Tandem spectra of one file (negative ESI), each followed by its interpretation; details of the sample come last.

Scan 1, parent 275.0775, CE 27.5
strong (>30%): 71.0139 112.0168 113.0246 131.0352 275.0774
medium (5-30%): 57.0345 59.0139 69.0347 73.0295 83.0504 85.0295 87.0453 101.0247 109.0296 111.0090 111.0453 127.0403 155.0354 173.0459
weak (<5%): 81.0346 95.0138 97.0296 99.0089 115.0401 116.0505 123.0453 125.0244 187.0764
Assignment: Likely formula C11H16O8 ([M-H]-, ion C11H15O8-). Estimated probability 0.99.
Ranked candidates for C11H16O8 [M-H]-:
  CC1=C(OC2OC(CO)C(O)C(O)C2O)C(=O)CO1 (13%)
  something else (87%)
Peak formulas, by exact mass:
  57.0345: C3H5O-
  59.0139: C2H3O2-
  69.0347: C4H5O-
  71.0139: C3H3O2-
  73.0295: C3H5O2-
  81.0346: C5H5O-
  83.0504: C5H7O-
  85.0295: C4H5O2-
  87.0453: C4H7O2-
  97.0296: C5H5O2-
  101.0247: C4H5O3-
  109.0296: C6H5O2-
  111.0090: C5H3O3-
  111.0453: C6H7O2-
  112.0168: C5H4O3-•
  113.0246: C5H5O3-
  123.0453: C7H7O2-
  125.0244: C6H5O3-
  127.0403: C6H7O3-
  131.0352: C5H7O4-
  155.0354: C7H7O4-
  173.0459: C7H9O5-
  275.0774: precursor

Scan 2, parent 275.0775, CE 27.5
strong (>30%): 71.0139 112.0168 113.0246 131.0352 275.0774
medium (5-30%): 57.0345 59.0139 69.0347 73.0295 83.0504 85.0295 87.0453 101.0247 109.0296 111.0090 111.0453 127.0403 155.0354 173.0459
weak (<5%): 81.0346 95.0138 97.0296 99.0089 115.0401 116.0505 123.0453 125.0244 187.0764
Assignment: Likely formula C11H16O8 ([M-H]-, ion C11H15O8-). Estimated probability 0.99.
Ranked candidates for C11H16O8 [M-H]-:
  CC1=C(OC2OC(CO)C(O)C(O)C2O)C(=O)CO1 (13%)
  something else (87%)
Peak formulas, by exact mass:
  57.0345: C3H5O-
  59.0139: C2H3O2-
  69.0347: C4H5O-
  71.0139: C3H3O2-
  73.0295: C3H5O2-
  81.0346: C5H5O-
  83.0504: C5H7O-
  85.0295: C4H5O2-
  87.0453: C4H7O2-
  97.0296: C5H5O2-
  101.0247: C4H5O3-
  109.0296: C6H5O2-
  111.0090: C5H3O3-
  111.0453: C6H7O2-
  112.0168: C5H4O3-•
  113.0246: C5H5O3-
  123.0453: C7H7O2-
  125.0244: C6H5O3-
  127.0403: C6H7O3-
  131.0352: C5H7O4-
  155.0354: C7H7O4-
  173.0459: C7H9O5-
  275.0774: precursor

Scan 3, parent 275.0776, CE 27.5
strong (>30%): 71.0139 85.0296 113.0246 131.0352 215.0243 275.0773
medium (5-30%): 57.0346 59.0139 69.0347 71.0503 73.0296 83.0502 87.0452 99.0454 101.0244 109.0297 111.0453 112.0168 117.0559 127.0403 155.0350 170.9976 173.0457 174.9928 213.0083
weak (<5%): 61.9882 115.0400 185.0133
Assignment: Likely formula C11H16O8 ([M-H]-, ion C11H15O8-). Estimated probability 0.96.
Ranked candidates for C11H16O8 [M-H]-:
  CC1=C(OC2OC(CO)C(O)C(O)C2O)C(=O)CO1 (12%)
  something else (88%)
Peak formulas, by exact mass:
  57.0346: C3H5O-
  59.0139: C2H3O2-
  69.0347: C4H5O-
  71.0139: C3H3O2-
  71.0503: C4H7O-
  73.0296: C3H5O2-
  83.0502: C5H7O-
  85.0296: C4H5O2-
  87.0452: C4H7O2-
  99.0454: C5H7O2-
  101.0244: C4H5O3-
  109.0297: C6H5O2-
  111.0453: C6H7O2-
  112.0168: C5H4O3-•
  113.0246: C5H5O3-
  115.0400: C5H7O3-
  117.0559: C5H9O3-
  127.0403: C6H7O3-
  131.0352: C5H7O4-
  155.0350: C7H7O4-
  173.0457: C7H9O5-
  275.0773: precursor

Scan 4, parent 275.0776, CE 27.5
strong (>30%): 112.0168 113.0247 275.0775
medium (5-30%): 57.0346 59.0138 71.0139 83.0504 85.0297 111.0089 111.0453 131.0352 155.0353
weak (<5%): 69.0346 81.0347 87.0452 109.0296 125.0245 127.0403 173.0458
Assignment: Likely formula C11H16O8 ([M-H]-, ion C11H15O8-). Estimated probability 0.99.
Ranked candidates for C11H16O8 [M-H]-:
  CC1=C(OC2OC(CO)C(O)C(O)C2O)C(=O)CO1 (13%)
  something else (87%)
Peak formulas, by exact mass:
  57.0346: C3H5O-
  59.0138: C2H3O2-
  71.0139: C3H3O2-
  81.0347: C5H5O-
  83.0504: C5H7O-
  85.0297: C4H5O2-
  87.0452: C4H7O2-
  111.0089: C5H3O3-
  111.0453: C6H7O2-
  112.0168: C5H4O3-•
  113.0247: C5H5O3-
  127.0403: C6H7O3-
  131.0352: C5H7O4-
  155.0353: C7H7O4-
  173.0458: C7H9O5-
  275.0775: precursor

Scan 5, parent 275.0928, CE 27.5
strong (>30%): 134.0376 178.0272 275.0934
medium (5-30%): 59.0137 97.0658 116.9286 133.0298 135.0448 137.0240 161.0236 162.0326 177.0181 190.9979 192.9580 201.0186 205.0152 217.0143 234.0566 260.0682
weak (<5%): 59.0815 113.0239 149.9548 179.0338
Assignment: Likely formula C15H16O5 ([M-H]-, ion C15H15O5-). Estimated probability 0.97.
Peak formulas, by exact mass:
  59.0137: C2H3O2-
  97.0658: C6H9O-
  113.0239: C5H5O3-
  133.0298: C8H5O2-
  134.0376: C8H6O2-•
  135.0448: C8H7O2-
  137.0240: C7H5O3-
  162.0326: C9H6O3-•
  178.0272: C9H6O4-•
  260.0682: C14H12O5-•
  275.0934: precursor

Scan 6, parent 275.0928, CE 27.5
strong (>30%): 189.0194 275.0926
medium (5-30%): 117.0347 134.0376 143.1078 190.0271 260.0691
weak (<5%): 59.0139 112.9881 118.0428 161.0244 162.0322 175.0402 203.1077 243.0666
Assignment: Likely formula C15H16O5 ([M-H]-, ion C15H15O5-). Estimated probability 0.99.
Peak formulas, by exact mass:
  59.0139: C2H3O2-
  117.0347: C8H5O-
  190.0271: C10H6O4-•
  203.1077: C13H15O2- loss of C2O3
  243.0666: C14H11O4- loss of CH4O
  260.0691: C14H12O5-•
  275.0926: precursor

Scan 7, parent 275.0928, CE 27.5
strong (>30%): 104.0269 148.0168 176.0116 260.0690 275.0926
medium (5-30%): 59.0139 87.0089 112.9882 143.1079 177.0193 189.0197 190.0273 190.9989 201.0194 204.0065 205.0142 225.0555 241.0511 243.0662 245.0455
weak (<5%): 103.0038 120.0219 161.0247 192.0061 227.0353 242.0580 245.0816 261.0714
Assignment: Likely formula C15H16O5 ([M-H]-, ion C15H15O5-). Class: Coumarins and derivatives. Estimated probability 0.99.
Ranked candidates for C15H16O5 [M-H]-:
  COc1c(O)cc2ccc(=O)oc2c1C(O)C=C(C)C (in silico) (11%)
  COc1c(C(O)C=C(C)C)cc2ccc(=O)oc2c1O (in silico) (5%)
  something else (84%)
Peak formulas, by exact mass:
  59.0139: C2H3O2-
  87.0089: C3H3O3-
  103.0038: C3H3O4-
  104.0269: C7H4O-•
  112.9882: C4HO4-
  177.0193: C9H5O4- loss of C6H10O
  190.0273: C10H6O4-•
  225.0555: C14H9O3- loss of CH6O2
  227.0353: C13H7O4- loss of C2H8O
  241.0511: C14H9O4- loss of CH6O
  243.0662: C14H11O4- loss of CH4O
  245.0455: C13H9O5- loss of C2H6
  245.0816: C14H13O4- loss of CH2O
  260.0690: C14H12O5-•
  275.0926: precursor

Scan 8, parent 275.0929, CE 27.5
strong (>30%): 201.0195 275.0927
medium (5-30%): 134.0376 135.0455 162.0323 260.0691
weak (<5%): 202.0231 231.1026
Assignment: Likely formula C15H16O5 ([M-H]-, ion C15H15O5-). Class: Coumarins and derivatives. Estimated probability 0.98.
Peak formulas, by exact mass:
  134.0376: C8H6O2-•
  135.0455: C8H7O2-
  260.0691: C14H12O5-•
  275.0927: precursor

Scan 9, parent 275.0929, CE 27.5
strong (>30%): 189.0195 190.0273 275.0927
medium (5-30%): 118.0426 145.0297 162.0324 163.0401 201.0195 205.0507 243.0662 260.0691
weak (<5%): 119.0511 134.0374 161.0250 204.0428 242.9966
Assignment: Likely formula C15H16O5 ([M-H]-, ion C15H15O5-). Class: Coumarins and derivatives. Estimated probability 1.00.
Ranked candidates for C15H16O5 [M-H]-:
  C=C(C)C(O)Cc1c(O)c(OC)cc2ccc(=O)oc12 (29%)
  something else (71%)
Peak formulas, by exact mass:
  118.0426: C8H6O-•
  145.0297: C9H5O2-
  162.0324: C9H6O3-•
  163.0401: C9H7O3-
  190.0273: C10H6O4-•
  205.0507: C11H9O4- loss of C4H6O
  243.0662: C14H11O4- loss of CH4O
  260.0691: C14H12O5-•
  275.0927: precursor

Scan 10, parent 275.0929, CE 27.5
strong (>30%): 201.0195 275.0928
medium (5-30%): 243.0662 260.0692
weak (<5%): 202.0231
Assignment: Likely formula C15H16O5 ([M-H]-, ion C15H15O5-). Class: Coumarins and derivatives. Estimated probability 0.99.
Peak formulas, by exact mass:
  243.0662: C14H11O4- loss of CH4O
  260.0692: C14H12O5-•
  275.0928: precursor

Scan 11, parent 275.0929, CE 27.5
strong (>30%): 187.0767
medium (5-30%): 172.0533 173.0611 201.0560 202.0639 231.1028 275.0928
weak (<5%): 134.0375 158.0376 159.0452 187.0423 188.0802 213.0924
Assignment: Likely formula C15H16O5 ([M-H]-, ion C15H15O5-). Estimated probability 0.98.
Ranked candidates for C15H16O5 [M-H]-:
  Ascochitine, CCC(C)c1occ2c(O)c(C(=O)O)c(=O)cc-2c1C (16%)
  CC(O)CC=CC1=CC2=CC(=O)C(C)(O)C(=O)C2=CO1 (13%)
  something else (71%)
Peak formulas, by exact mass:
  159.0452: C10H7O2-
  172.0533: C11H8O2-•
  173.0611: C11H9O2-
  187.0767: C12H11O2- loss of C3H4O3
  201.0560: C12H9O3- loss of C3H6O2
  202.0639: C12H10O3-•
  231.1028: C14H15O3- loss of CO2
  275.0928: precursor

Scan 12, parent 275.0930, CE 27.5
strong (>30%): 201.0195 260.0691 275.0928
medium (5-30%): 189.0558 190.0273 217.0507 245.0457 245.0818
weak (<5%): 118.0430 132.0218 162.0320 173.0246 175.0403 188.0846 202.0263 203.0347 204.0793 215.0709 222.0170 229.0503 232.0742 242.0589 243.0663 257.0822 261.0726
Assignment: Likely formula C15H16O5 ([M-H]-, ion C15H15O5-). Estimated probability 0.99.
Peak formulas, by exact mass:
  175.0403: C10H7O3-
  189.0558: C11H9O3- loss of C4H6O2
  190.0273: C10H6O4-•
  203.0347: C11H7O4- loss of C4H8O
  215.0709: C13H11O3- loss of C2H4O2
  217.0507: C12H9O4- loss of C3H6O
  245.0457: C13H9O5- loss of C2H6
  245.0818: C14H13O4- loss of CH2O
  257.0822: C15H13O4- loss of H2O
  260.0691: C14H12O5-•
  275.0928: precursor

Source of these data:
Species named by the depositors: Clematis chinensis
MS platform: Q Exactive
Dataset: Reference metabolome of Clematis chinensis, several tissues, redundant spectra removed
